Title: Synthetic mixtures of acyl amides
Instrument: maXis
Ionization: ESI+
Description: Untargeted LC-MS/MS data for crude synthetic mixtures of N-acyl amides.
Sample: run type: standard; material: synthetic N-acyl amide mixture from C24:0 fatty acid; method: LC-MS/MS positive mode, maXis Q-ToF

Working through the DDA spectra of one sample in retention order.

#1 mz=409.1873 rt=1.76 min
205.0972   137 (C11H13N2O2+); 189.0739   158; 188.0705   999 (C11H10NO2+); 159.0915   53 (C10H11N2+); 146.0596   272 (C9H8NO+); 144.0805   47 (C10H10N+)
-> Ion formula C22H25N4O4+; adduct and structure open. Likely class: Indoles and derivatives.
Chance of each structure for C11H12N2O2 [2M+H]+: 30% Tryptophan, NC(Cc1c[nH]c2ccccc12)C(=O)O; 70% none of these

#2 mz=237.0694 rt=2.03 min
237.0696   258 (C11H13N2O2S+ (precursor)); 209.0452   56; 208.0425   552 (C10H10NO2S+); 195.0574   168 (C9H11N2OS+); 195.0340   40; 194.0261   81 (C9H8NO2S+); 192.0484   97; 180.0465   150 (C9H10NOS+); 179.0348   110; 178.0320   999 (C9H8NOS+); 176.0936   49; 166.0318   228 (C8H8NOS+); 163.0870   79 (C9H11N2O+); 163.0221   80; 162.0770   58; 152.0171   45; 151.0211   68 (C8H7OS+); 150.0354   86; 149.0050   75 (C8H5OS+); 147.0665   42; 146.0599   129 (C9H8NO+); 135.0905   37
-> Likely formula C11H12N2O2S ([M+H]+, ion C11H13N2O2S+).

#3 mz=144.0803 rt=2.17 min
144.0795   999 (C10H10N+ (precursor)); 142.0645   89; 129.0573   44; 128.0529   112; 127.0515   60; 126.0452   33; 118.0638   63; 117.0577   487 (C8H7N+•); 116.0568   94; 115.0538   635 (C9H7+); 91.0539   288 (C7H7+); 90.0454   53; 89.0392   36 (C7H5+)
-> Ion formula C10H10N+; adduct and structure open.

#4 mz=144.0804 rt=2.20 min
144.0800   999 (C10H10N+ (precursor)); 142.0643   191; 129.0530   58; 128.0499   111 (C9H6N+); 127.0545   118 (C10H7+); 126.0456   39; 118.0642   108; 117.0595   377; 116.0599   160; 115.0536   767 (C9H7+); 105.0450   49; 103.0533   57 (C8H7+); 92.0551   25; 91.0537   299 (C7H7+); 90.0461   58; 89.0378   58 (C7H5+)
-> Ion formula C10H10N+; adduct and structure open. Likely class: Indoles and derivatives.

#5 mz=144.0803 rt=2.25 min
144.0798   999 (C10H10N+ (precursor)); 142.0644   145; 141.0558   21; 129.0559   63; 128.0514   90; 127.0534   140 (C10H7+); 126.0446   26; 118.0637   72; 117.0585   474; 116.0600   166; 115.0538   658 (C9H7+); 105.0444   42; 103.0537   47 (C8H7+); 95.0486   31; 91.0543   268 (C7H7+); 90.0463   61; 89.0381   54 (C7H5+); 77.0387   40 (C6H5+)
-> Ion formula C10H10N+; adduct and structure open. Likely class: Indoles and derivatives.

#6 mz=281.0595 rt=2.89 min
237.0637   78; 236.0574   138; 235.0539   999 (C11H11N2O2S+); 234.0252   45; 208.0429   123 (C10H10NO2S+); 207.0564   47; 195.0583   52 (C9H11N2OS+); 193.0433   353 (C9H9N2OS+); 192.0468   40; 178.0315   99 (C9H8NOS+); 166.0330   176; 161.0662   36; 149.0060   71 (C8H5OS+)
-> Likely formula C12H12N2O4S ([M+H]+, ion C12H13N2O4S+).

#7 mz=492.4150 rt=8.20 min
492.4121   222 (C29H54N3O3+ (precursor)); 489.3714   70; 405.2253   48; 377.2688   48; 157.0796   97; 156.0762   843 (C6H10N3O2+); 111.0761   75; 110.0706   999 (C5H8N3+)
-> [M+H]+ of C29H53N3O3: CCCCCCCCCCCCCCCCCCCCCCC(=O)NC(Cc1ncc[nH]1)C(=O)O, or an isomer much like it. Likely class: Carboxylic acids and derivatives.
Chance of each structure for C29H53N3O3 [M+H]+: 36% CCCCCCCCCCCCCCCCCCCCCCC(=O)NC(Cc1ncc[nH]1)C(=O)O; 4% 3-(1H-imidazol-5-yl)-2-(tricosanoylamino)propanoic acid, CCCCCCCCCCCCCCCCCCCCCCC(=O)NC(Cc1cnc[nH]1)C(=O)O (in silico); 60% none of these

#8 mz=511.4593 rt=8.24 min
511.4592   999 (C29H59N4O3+ (precursor)); 495.4378   41; 494.4344   124; 454.4196   14; 453.4106   53; 452.4100   127 (C28H54NO3+); 408.4278   13 (C26H54N3+); 177.1108   17; 176.1236   36; 175.1188   198 (C6H15N4O2+); 159.0959   27; 158.0923   307 (C6H12N3O2+); 130.0980   28; 117.0676   12; 116.0704   107 (C5H10NO2+); 115.0862   35 (C5H11N2O+); 114.1019   29 (C5H12N3+); 113.0679   21; 112.0865   68 (C5H10N3+); 95.0856   15 (C7H11+); 89.0605   17; 85.1008   20 (C6H13+)
-> Likely formula C29H58N4O3 ([M+H]+, ion C29H59N4O3+).
Chance of each structure for C29H58N4O3 [M+H]+: 11% Arg-C23:0, CCCCCCCCCCCCCCCCCCCCCCC(=O)NC(CCCNC(=N)N)C(=O)O (in silico); 89% none of these

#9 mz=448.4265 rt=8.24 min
448.4257   978 (C28H54N3O+ (precursor)); 446.3448   50; 112.0868   999 (C5H10N3+); 96.0630   93; 95.0600   827 (C5H7N2+)
-> Likely formula C28H53N3O ([M+H]+, ion C28H54N3O+). Likely class: Fatty Acyls.
Chance of each structure for C28H53N3O [M+H]+: 10% histamine-C23:0, CCCCCCCCCCCCCCCCCCCCCCC(=O)NCCc1ncc[nH]1; 90% none of these

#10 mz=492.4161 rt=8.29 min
492.4154   202 (C29H54N3O3+ (precursor)); 157.0788   64; 156.0764   999 (C6H10N3O2+); 111.0764   52; 110.0706   923 (C5H8N3+)
-> Level 2: C29H53N3O3 | [M+H]+ | C(CCCCC)CCCCCCCCCCCCCCCCC(=O)NC(Cc1ncc[nH]1)C(=O)O Chain, branch and double-bond positions are not determined.

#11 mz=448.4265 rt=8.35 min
448.4273   999 (C28H54N3O+ (precursor)); 112.0862   825 (C5H10N3+); 96.0642   31; 95.0596   797 (C5H7N2+)
-> C28H53N3O, seen as [M+H]+. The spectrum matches histamine-C23:0, CCCCCCCCCCCCCCCCCCCCCCC(=O)NCCc1ncc[nH]1 (MSI level 2). Branching and double-bond position are not determined by this spectrum.

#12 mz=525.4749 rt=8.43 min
525.4733   999 (C30H61N4O3+ (precursor)); 510.4492   7; 509.4500   28; 508.4471   78 (C30H58N3O3+); 507.4576   9; 467.4281   23; 466.4274   105; 465.4396   18 (C29H57N2O2+); 423.4350   8; 368.3899   7; 176.1233   14; 175.1187   147 (C6H15N4O2+); 159.0972   11; 158.0917   169 (C6H12N3O2+); 157.1089   9; 130.0961   12 (C5H12N3O+); 116.0698   71 (C5H10NO2+); 115.0860   30 (C5H11N2O+); 114.1018   7 (C5H12N3+); 113.0718   9; 112.0866   26 (C5H10N3+); 109.1010   7 (C8H13+)
-> Likely formula C30H60N4O3 ([M+H]+, ion C30H61N4O3+). Likely class: Carboxylic acids and derivatives.
Chance of each structure for C30H60N4O3 [M+H]+: 11% CCCCCCCCCCCCCCCCCCCCCCCC(=O)NC(CCCNC(=N)N)C(=O)O (in silico); 89% none of these

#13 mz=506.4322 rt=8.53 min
506.4316   304 (C30H56N3O3+ (precursor)); 157.0795   93; 156.0765   999 (C6H10N3O2+); 111.0735   45; 110.0708   706 (C5H8N3+)
-> C30H55N3O3, [M+H]+, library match (level 2). SMILES C(CCCCCCC)CCCCCCCCCCCCCCCC(=O)NC(Cc1ncc[nH]1)C(=O)O Chain, branch and double-bond positions are not determined.

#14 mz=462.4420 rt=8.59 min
462.4423   999 (C29H56N3O+ (precursor)); 113.0890   44; 112.0863   729 (C5H10N3+); 96.0628   37; 95.0600   572 (C5H7N2+)
-> Ion formula C29H56N3O+; adduct and structure open. Likely class: Fatty Acyls.

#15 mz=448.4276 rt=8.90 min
448.4272   999 (C28H54N3O+ (precursor)); 445.3354   36; 237.1124   33; 113.0876   96; 112.0868   602 (C5H10N3+); 97.0649   34; 96.0601   56; 95.0599   615 (C5H7N2+)
-> Likely formula C28H53N3O ([M+H]+, ion C28H54N3O+). Likely class: Fatty Acyls.

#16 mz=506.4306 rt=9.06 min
506.4316   282 (C30H56N3O3+ (precursor)); 504.3661   53; 503.4035   83; 503.3645   46; 445.3648   30; 277.1548   31; 251.1295   39; 205.0849   30; 157.0815   93; 156.0771   999; 123.0788   37; 123.0411   50; 111.0735   48; 110.0707   704 (C5H8N3+); 95.0616   33; 93.0440   56 (C5H5N2+)
-> Level 2: C30H55N3O3 | [M+H]+ | CCCCCCCCCCCCCCCCCCCCCCCC(=O)NC(Cc1ncc[nH]1)C(=O)O Branching and double-bond position are not determined by this spectrum.

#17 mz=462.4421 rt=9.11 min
462.4421   999 (C29H56N3O+ (precursor)); 113.0894   57; 112.0863   943 (C5H10N3+); 96.0631   55; 95.0599   807 (C5H7N2+)
-> Ion formula C29H56N3O+; adduct and structure open. Likely class: Fatty Acyls.

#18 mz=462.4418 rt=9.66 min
462.4427   999 (C29H56N3O+ (precursor)); 459.3640   27; 459.3253   36; 223.0952   22; 113.0901   53; 112.0865   721 (C5H10N3+); 96.0625   37; 95.0600   691 (C5H7N2+); 83.0601   24
-> Likely formula C29H55N3O ([M+H]+, ion C29H56N3O+).
Chance of each structure for C29H55N3O [M+H]+: 17% histamine-C24:0, CCCCCCCCCCCCCCCCCCCCCCCC(=O)NCCc1ncc[nH]1; 83% none of these

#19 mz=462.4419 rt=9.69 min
462.4431   999 (C29H56N3O+ (precursor)); 444.4295   32 (C29H54N3+); 403.3173   26; 209.0812   26; 123.0418   26; 113.0879   55; 112.0861   819 (C5H10N3+); 96.0630   66; 95.0598   653 (C5H7N2+); 83.0585   39
-> [M+H]+, C29H55N3O, CCCCCCCCCCCCCCCCCCCCCCCC(=O)NCCc1ncc[nH]1, histamine-C24:0 [level 2] The isomer CCCCCCCCCCCCCCCCCCCCCCCC(=O)NCCc1c[nH]cn1 fits about as well.

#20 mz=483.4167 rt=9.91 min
467.3936   60; 466.3915   190; 369.3944   127; 368.3900   319; 351.3636   66; 235.1292   48; 181.0818   45; 151.1465   38; 137.1336   44; 134.0439   368 (C4H8NO4+); 133.0608   999 (C4H9N2O3+); 123.1145   34; 123.0396   76; 116.0342   197 (C4H6NO3+); 111.1170   39; 109.1015   57 (C8H13+); 97.1004   53 (C7H13+); 95.0850   118 (C7H11+); 88.0396   208 (C3H6NO2+); 87.0558   232 (C3H7N2O+); 85.1008   31; 83.0855   33
-> Likely formula C28H54N2O4 ([M+H]+, ion C28H55N2O4+). Likely class: Carboxylic acids and derivatives.
Chance of each structure for C28H54N2O4 [M+H]+: 12% 4-amino-4-oxo-2-(tetracosanoylamino)butanoic acid, CCCCCCCCCCCCCCCCCCCCCCCC(=O)NC(CC(N)=O)C(=O)O (in silico); 88% none of these
